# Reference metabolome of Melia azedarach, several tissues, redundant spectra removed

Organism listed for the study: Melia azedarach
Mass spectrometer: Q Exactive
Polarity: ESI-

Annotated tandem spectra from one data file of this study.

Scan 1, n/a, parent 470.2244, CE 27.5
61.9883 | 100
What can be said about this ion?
Formula only (level 4): ion C19H36NO12-; adduct uncertain.

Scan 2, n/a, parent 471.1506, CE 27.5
59.0138 | 52 <C2H3O2->
71.0138 | 16 <C3H3O2->
85.0295 | 22 <C4H5O2->
89.0244 | 15 <C3H5O3->
101.0244 | 14 <C4H5O3->
103.0401 | 35 <C4H7O3->
113.0245 | 9 <C5H5O3->
149.0243 | 27 <C8H5O3->
164.0479 | 22 <C9H8O3-•>
190.0271 | 18 <C10H6O4-•>
191.0349 | 8 <C10H7O4->
205.0507 | 22 <C11H9O4->
206.0578 | 8
221.0821 | 8 <C12H13O4->
223.0612 | 26 <C11H11O5->
265.0715 | 9 <C13H13O6->
265.0934 | 100 <C10H17O8->
471.1500 | 82 <C21H27O12- precursor>
What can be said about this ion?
Ion formula C21H27O12-; adduct and structure open. Class: Cinnamic acids and derivatives.

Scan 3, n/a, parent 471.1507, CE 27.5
59.0138 | 100 <C2H3O2->
61.9883 | 15
71.0138 | 30 <C3H3O2->
73.0295 | 42 <C3H5O2->
83.0139 | 11 <C4H3O2->
85.0295 | 16 <C4H5O2->
89.0244 | 7 <C3H5O3->
101.0244 | 27 <C4H5O3->
113.0245 | 15 <C5H5O3->
120.0582 | 6
120.9962 | 10
135.1179 | 14 <C10H15->
161.0459 | 8 <C6H9O5->
161.0971 | 46 <C11H13O->
179.1078 | 68 <C11H15O2->
203.1080 | 18 <C13H15O2->
221.1184 | 6 <C13H17O3->
223.0974 | 43 <C12H15O4->
Best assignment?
Ion formula C21H27O12-; adduct and structure open.

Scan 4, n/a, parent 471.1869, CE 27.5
59.0138 | 100 <C2H3O2->
61.9883 | 25
71.0138 | 38 <C3H3O2->
73.0295 | 38 <C3H5O2->
83.0138 | 13 <C4H3O2->
85.0294 | 15 <C4H5O2->
89.0244 | 12 <C3H5O3->
101.0244 | 37 <C4H5O3->
103.0401 | 7 <C4H7O3->
113.0246 | 16 <C5H5O3->
125.0242 | 11 <C6H5O3->
152.0842 | 10 <C9H12O2-•>
153.0923 | 35 <C9H13O2->
161.0453 | 16 <C6H9O5->
168.0069 | 10 <C7H4O5-•>
205.1233 | 15 <C13H17O2->
367.1763 | 8 <C19H27O7->
471.1803 | 11
Which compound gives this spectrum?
Ion formula C22H31O11-; adduct and structure open.

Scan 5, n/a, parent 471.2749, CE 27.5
59.0138 | 3 <C2H3O2->
72.9931 | 7 <C2HO3->
85.0294 | 1 <C4H5O2->
87.0087 | 18 <C3H3O3->
151.1128 | 2 <C10H15O->
229.1232 | 1 <C15H17O2->
259.1336 | 1
277.1442 | 2
278.1520 | 3
297.2220 | 4
337.2534 | 2
381.2432 | 1
399.2536 | 1
411.2535 | 2
429.2640 | 15
430.2674 | 1
453.2640 | 2
471.2745 | 100 <C28H39O6- precursor>
Annotation?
Ion formula C28H39O6-; adduct and structure open.

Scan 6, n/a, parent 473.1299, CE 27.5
59.0138 | 10 <C2H3O2->
71.0138 | 14 <C3H3O2->
75.0087 | 10 <C2H3O3->
83.0139 | 15 <C4H3O2->
109.0296 | 19 <C6H5O2->
129.0194 | 5 <C5H5O4->
135.0452 | 6 <C8H7O2->
149.0607 | 12 <C9H9O2->
161.0244 | 37 <C9H5O3->
161.0608 | 12 <C10H9O2->
171.0450 | 8 <C11H7O2->
189.0558 | 47 <C11H9O3->
231.0672 | 5 <C13H11O4->
275.0562 | 17 <C14H11O6->
303.0723 | 10 <C12H15O9->
369.1193 | 9 <C17H21O9->
413.1089 | 100 <C18H21O11- (loss of C2H4O2)>
473.1305 | 8 <C20H25O13- precursor>
Which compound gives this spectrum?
Ion formula C20H25O13-; adduct and structure open.

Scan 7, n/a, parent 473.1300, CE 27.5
59.0138 | 100 <C2H3O2->
61.9883 | 14
71.0138 | 13 <C3H3O2->
109.0295 | 34 <C6H5O2->
135.0452 | 46 <C8H7O2->
163.0402 | 19 <C9H7O3->
175.0398 | 13 <C10H7O3->
176.0477 | 10 <C10H8O3-•>
189.0557 | 17 <C11H9O3->
190.0269 | 10
191.0350 | 29 <C10H7O4->
219.0302 | 20 <C11H7O5->
219.0658 | 28
233.0457 | 12 <C12H9O5->
263.0556 | 18
275.0563 | 13 <C14H11O6->
293.0665 | 57 <C14H13O7->
473.1294 | 85 <C20H25O13- precursor>
Which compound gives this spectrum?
Ion formula C20H25O13-; adduct and structure open.

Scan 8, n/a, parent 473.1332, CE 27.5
57.0345 | 28 <C3H5O->
59.0138 | 30 <C2H3O2->
71.0138 | 7 <C3H3O2->
73.0294 | 4 <C3H5O2->
79.9573 | 5
85.0295 | 8 <C4H5O2->
89.0244 | 5 <C3H5O3->
96.9601 | 30 <HO4S->
99.0452 | 21 <C5H7O2->
101.0244 | 15 <C4H5O3->
103.0401 | 4 <C4H7O3->
113.0246 | 5 <C5H5O3->
161.0455 | 14 <C6H9O5->
249.1340 | 7
265.0925 | 6
329.0908 | 10
411.1318 | 4
473.1319 | 100 <C17H29O13S- precursor>
What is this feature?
Ion formula C17H29O13S-; adduct and structure open.

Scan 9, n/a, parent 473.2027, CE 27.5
57.0345 | 4
59.0138 | 100 <C2H3O2->
71.0139 | 23 <C3H3O2->
73.0295 | 11 <C3H5O2->
85.0295 | 17 <C4H5O2->
89.0244 | 19 <C3H5O3->
101.0243 | 17 <C4H5O3->
113.0243 | 12 <C5H5O3->
115.0557 | 4
119.0347 | 6 <C4H7O4->
161.0455 | 3
165.0556 | 6 <C9H9O3->
225.1503 | 7 <C13H21O3->
251.0769 | 7
369.1921 | 25 <C19H29O7->
387.2030 | 37 <C19H31O8- (loss of C3H2O3)>
413.2170 | 7
429.2143 | 17 <C21H33O9- (loss of CO2)>
Best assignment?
Ion formula C22H33O11-; adduct and structure open.

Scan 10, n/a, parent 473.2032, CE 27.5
57.0345 | 4 <C3H5O->
59.0138 | 15 <C2H3O2->
71.0138 | 8 <C3H3O2->
73.0294 | 9 <C3H5O2->
85.0295 | 14 <C4H5O2->
101.0245 | 4 <C4H5O3->
103.0401 | 28 <C4H7O3->
163.1129 | 8 <C11H15O->
181.1234 | 51 <C11H17O2->
195.1389 | 6 <C12H19O2->
207.1024 | 5 <C12H15O3->
225.1132 | 34 <C12H17O4->
267.1237 | 11 <C14H19O5->
327.1445 | 6
387.1652 | 5
429.2113 | 4
455.1917 | 9
473.2019 | 100 <C22H33O11- precursor>
Identity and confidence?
Likely formula C22H34O11 ([M-H]-, ion C22H33O11-).

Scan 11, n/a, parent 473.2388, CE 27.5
59.0138 | 100 <C2H3O2->
71.0139 | 8 <C3H3O2->
73.0295 | 4
85.0295 | 6 <C4H5O2->
101.0243 | 8 <C4H5O3->
113.0244 | 4 <C5H5O3->
161.0455 | 10 <C6H9O5->
413.2180 | 14 <C21H33O8- (loss of C2H4O2)>
Identity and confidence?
Best ion formula, uncertain: C23H37O10-.

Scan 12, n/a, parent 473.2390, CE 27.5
59.0138 | 100 <C2H3O2->
413.2184 | 4
Identity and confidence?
Best ion formula, uncertain: C23H37O10-.
